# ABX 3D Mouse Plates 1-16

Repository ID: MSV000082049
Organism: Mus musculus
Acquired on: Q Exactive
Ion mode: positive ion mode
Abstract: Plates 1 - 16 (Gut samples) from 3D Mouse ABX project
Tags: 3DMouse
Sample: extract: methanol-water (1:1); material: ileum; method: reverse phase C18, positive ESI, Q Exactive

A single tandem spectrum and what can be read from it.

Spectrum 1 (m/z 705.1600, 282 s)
m (10-50%): 56.0500 [C3H6N+] 84.0446 [C4H6NO+] 110.0714 [C5H8N3+] 120.0809 [C8H10N+] 129.1023 [C6H13N2O+] 136.0759 [C8H10NO+]
s (>50%): 70.0655 [C4H8N+] 72.0811 [C4H10N+] 84.0810 [C5H10N+] 86.0966 [C5H12N+]
Annotation: Formula only (level 4): C23H36N4O17S2, [M+H]+.
